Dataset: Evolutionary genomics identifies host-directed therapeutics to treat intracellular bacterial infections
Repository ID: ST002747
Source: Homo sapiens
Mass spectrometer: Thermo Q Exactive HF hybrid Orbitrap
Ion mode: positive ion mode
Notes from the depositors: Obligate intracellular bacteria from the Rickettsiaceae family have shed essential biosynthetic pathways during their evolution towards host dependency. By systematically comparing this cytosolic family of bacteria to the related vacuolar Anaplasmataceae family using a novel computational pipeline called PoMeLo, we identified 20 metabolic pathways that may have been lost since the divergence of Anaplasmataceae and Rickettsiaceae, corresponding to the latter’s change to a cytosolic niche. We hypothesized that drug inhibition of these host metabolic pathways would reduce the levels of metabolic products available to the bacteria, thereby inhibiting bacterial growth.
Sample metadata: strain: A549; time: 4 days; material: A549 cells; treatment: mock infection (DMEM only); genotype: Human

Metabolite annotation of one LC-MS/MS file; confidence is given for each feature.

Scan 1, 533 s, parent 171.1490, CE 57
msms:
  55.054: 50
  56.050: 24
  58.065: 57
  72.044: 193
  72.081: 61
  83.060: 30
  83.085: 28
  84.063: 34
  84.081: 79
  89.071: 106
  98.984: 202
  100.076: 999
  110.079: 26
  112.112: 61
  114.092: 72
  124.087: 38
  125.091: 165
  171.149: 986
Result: Composition C9H19N2O+; not identified further.
Annotated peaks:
- m/z 55.054 C4H7+
- m/z 58.065 C3H8N+
- m/z 72.044 C3H6NO+ (C6H13N lost)
- m/z 72.081 C4H10N+ (C5H9NO lost)
- m/z 84.081 C5H10N+ (C4H9NO lost)
- m/z 89.071 C3H9N2O+ (C6H10 lost)
- m/z 100.076 C5H10NO+ (C4H9N lost)
- m/z 112.112 C7H14N+ (C2H5NO lost)
- m/z 114.092 C6H12NO+ (C3H7N lost)
- m/z 171.149 precursor
Structure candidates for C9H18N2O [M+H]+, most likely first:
- 0.11 N-(3-pyrrolidin-1-ylpropyl)acetamide, CC(=O)NCCCN1CCCC1 (in silico)
- 0.89 other

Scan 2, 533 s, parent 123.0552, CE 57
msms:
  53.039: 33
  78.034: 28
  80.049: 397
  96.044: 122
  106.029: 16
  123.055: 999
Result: C6H6N2O, seen as [M+H]+. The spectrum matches Nicotinamide, N=C(O)c1cccnc1 (MSI level 2). No standard was run, so an isomer is possible. (Organoheterocyclic compounds > Pyridines and derivatives).
Annotated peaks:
- m/z 53.039 C4H5+ (C2H2N2O lost)
- m/z 78.034 C5H4N+ (CH3NO lost)
- m/z 80.049 C5H6N+ (HNCO lost)
- m/z 96.044 C5H6NO+ (HCN lost)
- m/z 106.029 C6H4NO+ (NH3 lost)
- m/z 123.055 precursor

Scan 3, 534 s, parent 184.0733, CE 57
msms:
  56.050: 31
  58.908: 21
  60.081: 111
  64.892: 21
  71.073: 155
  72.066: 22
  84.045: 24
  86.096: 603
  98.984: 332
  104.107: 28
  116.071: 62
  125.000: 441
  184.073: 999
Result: Composition C5H15NO4P+; not identified further.
Annotated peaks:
- m/z 56.050 C3H6N+
- m/z 60.081 C3H10N+
- m/z 86.096 C5H12N+ (H3PO4 lost)
- m/z 98.984 H4O4P+ (C5H11N lost)
- m/z 104.107 C5H14NO+ (HPO3 lost)
- m/z 125.000 C2H6O4P+ (C3H9N lost)
- m/z 184.073 precursor

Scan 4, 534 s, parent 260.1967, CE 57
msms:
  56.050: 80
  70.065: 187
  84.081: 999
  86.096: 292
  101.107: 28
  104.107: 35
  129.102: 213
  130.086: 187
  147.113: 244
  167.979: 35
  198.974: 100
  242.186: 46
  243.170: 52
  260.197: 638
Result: Level 2: H-Lys-Leu-OH | C12H25N3O3 | [M+H]+ | CC(C)CC(NC(=O)C(N)CCCCN)C(=O)O Ambiguous: isoleucyl-lysine (CCC(C)C(N)C(=O)NC(CCCCN)C(=O)O) fits too. Compound class: Organic acids and derivatives > Carboxylic acids and derivatives.
Annotated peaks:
- m/z 56.050 C3H6N+
- m/z 84.081 C5H10N+
- m/z 86.096 C5H12N+
- m/z 101.107 C5H13N2+
- m/z 129.102 C6H13N2O+
- m/z 130.086 C6H12NO2+
- m/z 147.113 C6H15N2O2+
- m/z 242.186 C12H24N3O2+ (H2O lost)
- m/z 243.170 C12H23N2O3+ (NH3 lost)
- m/z 260.197 precursor

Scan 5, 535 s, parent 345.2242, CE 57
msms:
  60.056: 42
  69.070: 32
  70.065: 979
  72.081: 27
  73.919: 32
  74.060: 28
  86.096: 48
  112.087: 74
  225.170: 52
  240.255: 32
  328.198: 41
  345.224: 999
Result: Ion C14H29N6O4+, likely [M+H]+ of C14H28N6O4; structure open. Likely class: Polypeptides.
Annotated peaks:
- m/z 70.065 C4H8N+
- m/z 86.096 C5H12N+
- m/z 112.087 C5H10N3+
- m/z 225.170 C11H21N4O+
- m/z 328.198 C14H26N5O4+ (NH3 lost)
- m/z 345.224 precursor
Structure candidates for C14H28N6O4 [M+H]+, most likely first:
- 0.29 Arg-Ile-Gly, CCC(C)C(NC(=O)C(N)CCCN=C(N)N)C(=O)NCC(=O)O
- 0.71 other

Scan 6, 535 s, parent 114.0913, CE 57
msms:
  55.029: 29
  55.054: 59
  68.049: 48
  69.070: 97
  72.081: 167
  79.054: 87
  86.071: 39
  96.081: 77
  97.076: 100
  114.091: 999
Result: Composition C6H12NO+; not identified further. Possibly formed in the source.
Annotated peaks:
- m/z 55.054 C4H7+ (C2H5NO lost)
- m/z 68.049 C4H6N+ (C2H6O lost)
- m/z 69.070 C5H9+ (CH3NO lost)
- m/z 72.081 C4H10N+ (C2H2O lost)
- m/z 79.054 C6H7+ (H2O + NH3 lost)
- m/z 96.081 C6H10N+ (H2O lost)
- m/z 114.091 precursor

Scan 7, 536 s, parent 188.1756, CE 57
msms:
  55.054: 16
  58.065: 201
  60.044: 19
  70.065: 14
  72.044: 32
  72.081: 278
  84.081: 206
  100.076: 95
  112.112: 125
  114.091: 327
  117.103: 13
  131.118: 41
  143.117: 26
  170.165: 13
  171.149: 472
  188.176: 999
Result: C9H21N3O, seen as [M+H]+. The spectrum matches N8-Acetylspermidine, OC(C)=NCCCCNCCCN (MSI level 2). No standard was run, so an isomer is possible. Compound class: Carboximidic acids and derivatives.
Annotated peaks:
- m/z 55.054 C4H7+
- m/z 58.065 C3H8N+
- m/z 60.044 C2H6NO+
- m/z 70.065 C4H8N+
- m/z 72.044 C3H6NO+
- m/z 72.081 C4H10N+
- m/z 84.081 C5H10N+
- m/z 100.076 C5H10NO+ (piece *CCCN=C(C)O)
- m/z 112.112 C7H14N+ (C2H8N2O lost)
- m/z 114.091 C6H12NO+ (piece *CCCCN=C(C)O)
- m/z 131.118 C6H15N2O+ (piece *NCCCCN=C(C)O)
- m/z 143.117 C7H15N2O+ (C2H7N lost)
- m/z 170.165 C9H20N3+ (H2O lost)
- m/z 171.149 C9H19N2O+ (NH3 lost)
- m/z 188.176 precursor

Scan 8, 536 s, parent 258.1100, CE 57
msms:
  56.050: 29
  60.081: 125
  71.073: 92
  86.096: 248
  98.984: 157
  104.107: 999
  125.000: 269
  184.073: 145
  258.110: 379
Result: Level 2: Glycero-3-phosphocholine | C8H20NO6P | [M+H]+ | C[N+](C)(C)CCOP(=O)([O-])OCC(O)CO Regioisomers cannot be ruled out by MS2. (Lipids and lipid-like molecules > Glycerophospholipids).
Annotated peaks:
- m/z 56.050 C3H6N+
- m/z 60.081 C3H10N+
- m/z 86.096 C5H12N+
- m/z 98.984 H4O4P+
- m/z 104.107 C5H14NO+
- m/z 125.000 C2H6O4P+
- m/z 184.073 C5H15NO4P+ (C3H6O2 lost)
- m/z 258.110 precursor

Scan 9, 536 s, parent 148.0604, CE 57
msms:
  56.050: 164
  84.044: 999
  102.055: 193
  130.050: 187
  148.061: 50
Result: Composition C5H10NO4+; not identified further. Likely class: Carboxylic acids and derivatives. Possibly formed in the source.
Annotated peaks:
- m/z 56.050 C3H6N+ (C2H4O4 lost)
- m/z 84.044 C4H6NO+ (CH2O2 + H2O lost)
- m/z 102.055 C4H8NO2+ (CH2O2 lost)
- m/z 130.050 C5H8NO3+ (H2O lost)
- m/z 148.061 precursor

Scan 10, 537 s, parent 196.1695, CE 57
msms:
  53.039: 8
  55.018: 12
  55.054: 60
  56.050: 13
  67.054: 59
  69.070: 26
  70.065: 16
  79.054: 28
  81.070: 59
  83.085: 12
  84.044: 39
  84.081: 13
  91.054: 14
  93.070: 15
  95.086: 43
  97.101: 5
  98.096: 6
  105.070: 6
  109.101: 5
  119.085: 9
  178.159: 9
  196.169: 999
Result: Ion C12H22NO+, likely [M+H]+ of C12H21NO; structure open.
Annotated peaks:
- m/z 53.039 C4H5+
- m/z 55.018 C3H3O+
- m/z 55.054 C4H7+
- m/z 56.050 C3H6N+
- m/z 67.054 C5H7+
- m/z 69.070 C5H9+
- m/z 70.065 C4H8N+
- m/z 79.054 C6H7+
- m/z 81.070 C6H9+
- m/z 83.085 C6H11+
- m/z 84.044 C4H6NO+
- m/z 84.081 C5H10N+
- m/z 91.054 C7H7+
- m/z 93.070 C7H9+
- m/z 95.086 C7H11+
- m/z 97.101 C7H13+ (C5H9NO lost)
- m/z 98.096 C6H12N+ (C6H10O lost)
- m/z 105.070 C8H9+ (C4H13NO lost)
- m/z 109.101 C8H13+ (C4H9NO lost)
- m/z 119.085 C9H11+ (C3H11NO lost)
- m/z 178.159 C12H20N+ (H2O lost)
- m/z 196.169 precursor
Structure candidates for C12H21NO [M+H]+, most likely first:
- 0.16 5-[(E)-oct-1-enyl]pyrrolidin-2-one, CCCCCCC=CC1CCC(=O)N1
- 0.84 other

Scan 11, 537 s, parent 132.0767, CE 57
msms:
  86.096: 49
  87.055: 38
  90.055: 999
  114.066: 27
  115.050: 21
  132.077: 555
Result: Putatively Creatine (C4H9N3O2, [M+H]+): CN(CC(=O)O)C(=N)N Isomers are not excluded. Compound class: Carboxylic acids and derivatives.
Annotated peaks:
- m/z 87.055 C3H7N2O+ (CH3NO lost)
- m/z 90.055 C3H8NO2+ (CH2N2 lost)
- m/z 114.066 C4H8N3O+ (H2O lost)
- m/z 115.050 C4H7N2O2+ (NH3 lost)
- m/z 132.077 precursor

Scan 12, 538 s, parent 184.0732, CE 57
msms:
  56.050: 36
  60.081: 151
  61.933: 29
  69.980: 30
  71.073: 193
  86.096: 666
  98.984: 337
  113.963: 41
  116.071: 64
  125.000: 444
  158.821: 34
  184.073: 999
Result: Composition C5H15NO4P+; not identified further.
Annotated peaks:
- m/z 56.050 C3H6N+
- m/z 60.081 C3H10N+
- m/z 86.096 C5H12N+ (H3PO4 lost)
- m/z 98.984 H4O4P+ (C5H11N lost)
- m/z 125.000 C2H6O4P+ (C3H9N lost)
- m/z 184.073 precursor

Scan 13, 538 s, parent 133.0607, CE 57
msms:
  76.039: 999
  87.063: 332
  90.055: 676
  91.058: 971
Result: Ion C4H9N2O3+, likely [M+H]+ of C4H8N2O3; structure open. Likely class: Carboxylic acids and derivatives.
Annotated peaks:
- m/z 76.039 C2H6NO2+ (C2H3NO lost)
- m/z 90.055 C3H8NO2+ (HNCO lost)
Structure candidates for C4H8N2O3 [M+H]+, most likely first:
- 0.26 Glycyl-glycine, NCC(=O)NCC(=O)O
- 0.10 2-(carbamoylamino)propanoic acid, CC(NC(N)=O)C(=O)O
- 0.08 N-Carbamoylsarcosine, CN(CC(=O)O)C(N)=O
- 0.05 methylcarbamoyl N-methylcarbamate, CNC(=O)OC(=O)NC
- 0.51 other

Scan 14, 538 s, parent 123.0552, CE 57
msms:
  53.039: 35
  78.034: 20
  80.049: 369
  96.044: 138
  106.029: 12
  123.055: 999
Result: Neutral formula C6H6N2O ([M+H]+); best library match Nicotinamide, SMILES N=C(O)c1cccnc1. Class: Pyridines and derivatives.
Annotated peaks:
- m/z 53.039 C4H5+ (C2H2N2O lost)
- m/z 78.034 C5H4N+ (CH3NO lost)
- m/z 80.049 C5H6N+ (HNCO lost)
- m/z 96.044 C5H6NO+ (HCN lost)
- m/z 106.029 C6H4NO+ (NH3 lost)
- m/z 123.055 precursor

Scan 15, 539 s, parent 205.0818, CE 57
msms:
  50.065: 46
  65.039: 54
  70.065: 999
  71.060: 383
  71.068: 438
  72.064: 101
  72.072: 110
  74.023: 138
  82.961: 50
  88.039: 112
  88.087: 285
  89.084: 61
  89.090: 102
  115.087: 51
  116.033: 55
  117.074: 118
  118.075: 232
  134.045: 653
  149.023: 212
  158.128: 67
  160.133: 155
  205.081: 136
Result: Ion C7H13N2O5+, likely [M+H]+ of C7H12N2O5; structure open. Likely class: Carboxylic acids and derivatives.
Annotated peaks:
- m/z 65.039 C5H5+
- m/z 70.065 C4H8N+
- m/z 71.060 C3H7N2+
- m/z 74.023 C2H4NO2+
- m/z 88.039 C3H6NO2+
- m/z 115.087 C5H11N2O+ (C2H2O4 lost)
- m/z 116.033 C4H6NO3+ (C3H7NO2 lost)
- m/z 134.045 C4H8NO4+ (C3H5NO lost)
- m/z 205.081 precursor
Structure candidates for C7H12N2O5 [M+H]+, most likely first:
- 0.24 Ala-asp, CC(N)C(=O)NC(CC(=O)O)C(=O)O
- 0.76 other

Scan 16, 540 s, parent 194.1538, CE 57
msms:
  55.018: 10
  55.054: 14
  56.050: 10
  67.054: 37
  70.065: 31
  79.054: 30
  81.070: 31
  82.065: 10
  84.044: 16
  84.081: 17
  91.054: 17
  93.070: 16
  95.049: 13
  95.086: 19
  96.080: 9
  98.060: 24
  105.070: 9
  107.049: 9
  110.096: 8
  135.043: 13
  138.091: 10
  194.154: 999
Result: Ion C12H20NO+, likely [M+H]+ of C12H19NO; structure open.
Annotated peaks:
- m/z 55.018 C3H3O+
- m/z 55.054 C4H7+
- m/z 56.050 C3H6N+
- m/z 67.054 C5H7+
- m/z 70.065 C4H8N+
- m/z 79.054 C6H7+
- m/z 81.070 C6H9+
- m/z 82.065 C5H8N+
- m/z 84.044 C4H6NO+
- m/z 84.081 C5H10N+
- m/z 91.054 C7H7+
- m/z 93.070 C7H9+
- m/z 95.049 C6H7O+ (C6H13N lost)
- m/z 95.086 C7H11+ (C5H9NO lost)
- m/z 96.080 C6H10N+ (C6H10O lost)
- m/z 98.060 C5H8NO+ (C7H12 lost)
- m/z 105.070 C8H9+ (C4H11NO lost)
- m/z 107.049 C7H7O+ (C5H13N lost)
- m/z 110.096 C7H12N+ (C5H8O lost)
- m/z 138.091 C8H12NO+ (C4H8 lost)
- m/z 194.154 precursor
Structure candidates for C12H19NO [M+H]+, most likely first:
- 0.15 1-azatricyclo[7.3.1.05,13]tridecan-2-one, O=C1CCC2CCCC3CCCN1C32
- 0.06 4-methyl-9-azatricyclo[7.3.0.03,5]dodecan-8-one, CC1C2CCC(=O)N3CCCC3CC12
- 0.05 C=CCC1CCCC(=O)N2CCCC12
- 0.74 other

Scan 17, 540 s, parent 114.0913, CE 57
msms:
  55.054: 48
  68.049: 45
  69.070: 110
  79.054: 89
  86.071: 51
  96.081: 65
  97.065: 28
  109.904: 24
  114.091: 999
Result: Composition C6H12NO+; not identified further. Possibly formed in the source.
Annotated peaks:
- m/z 55.054 C4H7+ (C2H5NO lost)
- m/z 68.049 C4H6N+ (C2H6O lost)
- m/z 69.070 C5H9+ (CH3NO lost)
- m/z 79.054 C6H7+ (H2O + NH3 lost)
- m/z 96.081 C6H10N+ (H2O lost)
- m/z 97.065 C6H9O+ (NH3 lost)
- m/z 114.091 precursor

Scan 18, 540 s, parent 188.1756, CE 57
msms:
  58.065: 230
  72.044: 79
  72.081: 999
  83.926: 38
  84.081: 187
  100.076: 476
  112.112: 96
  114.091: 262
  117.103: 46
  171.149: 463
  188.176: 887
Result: C9H21N3O, seen as [M+H]+. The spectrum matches N1-Acetylspermidine, CC(=O)NCCCNCCCCN (MSI level 2). Stereochemistry is not determined. (Organic acids and derivatives / Carboximidic acids and derivatives).
Annotated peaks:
- m/z 58.065 C3H8N+
- m/z 72.044 C3H6NO+
- m/z 72.081 C4H10N+ (piece *CCCCN)
- m/z 84.081 C5H10N+
- m/z 100.076 C5H10NO+ (piece *CCCNC(C)=O)
- m/z 112.112 C7H14N+ (C2H8N2O lost)
- m/z 114.091 C6H12NO+ (C3H10N2 lost)
- m/z 117.103 C5H13N2O+ (piece *NCCCNC(C)=O)
- m/z 171.149 C9H19N2O+ (NH3 lost)
- m/z 188.176 precursor

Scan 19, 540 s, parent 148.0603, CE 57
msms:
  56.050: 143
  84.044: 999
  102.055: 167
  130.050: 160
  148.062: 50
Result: [M+H]+ of C5H9NO4: glutamic acid, NC(CCC(=O)O)C(=O)O. Likely class: Carboxylic acids and derivatives.
Annotated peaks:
- m/z 56.050 C3H6N+ (C2H4O4 lost)
- m/z 84.044 C4H6NO+ (CH2O2 + H2O lost)
- m/z 102.055 C4H8NO2+ (CH2O2 lost)
- m/z 130.050 C5H8NO3+ (H2O lost)
- m/z 148.062 precursor
Structure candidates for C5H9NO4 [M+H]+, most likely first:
- 0.93 glutamic acid, NC(CCC(=O)O)C(=O)O
- 0.07 other

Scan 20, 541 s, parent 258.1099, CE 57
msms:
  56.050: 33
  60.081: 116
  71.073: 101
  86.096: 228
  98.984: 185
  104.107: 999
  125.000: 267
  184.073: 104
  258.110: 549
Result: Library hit: Glycero-3-phosphocholine; C8H20NO6P; [M+H]+; C[N+](C)(C)CCOP(=O)([O-])OCC(O)CO. (Lipids and lipid-like molecules > Glycerophospholipids).
Annotated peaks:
- m/z 56.050 C3H6N+
- m/z 60.081 C3H10N+
- m/z 86.096 C5H12N+
- m/z 98.984 H4O4P+
- m/z 104.107 C5H14NO+
- m/z 125.000 C2H6O4P+
- m/z 184.073 C5H15NO4P+ (C3H6O2 lost)
- m/z 258.110 precursor

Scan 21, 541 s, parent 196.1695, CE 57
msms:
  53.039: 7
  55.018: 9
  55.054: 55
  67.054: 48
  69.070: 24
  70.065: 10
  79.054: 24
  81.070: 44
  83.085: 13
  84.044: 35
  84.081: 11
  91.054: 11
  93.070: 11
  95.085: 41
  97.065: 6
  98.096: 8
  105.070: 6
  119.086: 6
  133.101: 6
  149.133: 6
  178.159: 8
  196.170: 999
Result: Ion C12H22NO+, likely [M+H]+ of C12H21NO; structure open.
Annotated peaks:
- m/z 53.039 C4H5+
- m/z 55.018 C3H3O+
- m/z 55.054 C4H7+
- m/z 67.054 C5H7+
- m/z 69.070 C5H9+
- m/z 70.065 C4H8N+
- m/z 79.054 C6H7+
- m/z 81.070 C6H9+
- m/z 83.085 C6H11+
- m/z 84.044 C4H6NO+
- m/z 84.081 C5H10N+
- m/z 91.054 C7H7+
- m/z 93.070 C7H9+
- m/z 95.085 C7H11+
- m/z 97.065 C6H9O+ (C6H13N lost)
- m/z 98.096 C6H12N+ (C6H10O lost)
- m/z 105.070 C8H9+ (C4H13NO lost)
- m/z 119.086 C9H11+ (C3H11NO lost)
- m/z 133.101 C10H13+ (C2H9NO lost)
- m/z 149.133 C11H17+ (CH5NO lost)
- m/z 178.159 C12H20N+ (H2O lost)
- m/z 196.170 precursor
Structure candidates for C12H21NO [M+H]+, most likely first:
- 0.16 5-[(E)-oct-1-enyl]pyrrolidin-2-one, CCCCCCC=CC1CCC(=O)N1
- 0.84 other

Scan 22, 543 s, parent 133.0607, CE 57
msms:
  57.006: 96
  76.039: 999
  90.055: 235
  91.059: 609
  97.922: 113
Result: Composition C4H9N2O3+; not identified further.
Annotated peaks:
- m/z 76.039 C2H6NO2+ (C2H3NO lost)
- m/z 90.055 C3H8NO2+ (HNCO lost)

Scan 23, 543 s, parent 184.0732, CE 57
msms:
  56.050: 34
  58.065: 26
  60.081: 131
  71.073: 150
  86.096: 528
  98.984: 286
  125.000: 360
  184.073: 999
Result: Composition C5H15NO4P+; not identified further.
Annotated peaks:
- m/z 56.050 C3H6N+
- m/z 58.065 C3H8N+
- m/z 60.081 C3H10N+
- m/z 86.096 C5H12N+ (H3PO4 lost)
- m/z 98.984 H4O4P+ (C5H11N lost)
- m/z 125.000 C2H6O4P+ (C3H9N lost)
- m/z 184.073 precursor

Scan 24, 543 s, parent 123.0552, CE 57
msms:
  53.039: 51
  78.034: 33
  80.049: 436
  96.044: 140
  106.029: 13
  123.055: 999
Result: [M+H]+, C6H6N2O, N=C(O)c1cccnc1, Nicotinamide [level 2]. Compound class: Organoheterocyclic compounds > Pyridines and derivatives.
Annotated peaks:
- m/z 53.039 C4H5+ (C2H2N2O lost)
- m/z 78.034 C5H4N+ (CH3NO lost)
- m/z 80.049 C5H6N+ (HNCO lost)
- m/z 96.044 C5H6NO+ (HCN lost)
- m/z 106.029 C6H4NO+ (NH3 lost)
- m/z 123.055 precursor

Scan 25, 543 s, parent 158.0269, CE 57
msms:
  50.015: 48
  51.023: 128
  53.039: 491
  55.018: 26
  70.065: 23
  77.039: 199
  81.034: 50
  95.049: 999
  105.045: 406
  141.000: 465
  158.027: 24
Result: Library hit: Benzenesulfonamide; C6H7NO2S; [M+H]+; N=S(=O)(O)c1ccccc1. A positional isomer or stereoisomer could give the same spectrum.
Annotated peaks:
- m/z 51.023 C4H3+
- m/z 53.039 C4H5+
- m/z 55.018 C3H3O+
- m/z 77.039 C6H5+ phenyl
- m/z 81.034 C5H5O+ (CH3NOS lost)
- m/z 95.049 C6H7O+ (HNOS lost)
- m/z 141.000 C6H5O2S+ (NH3 lost)
- m/z 158.027 precursor
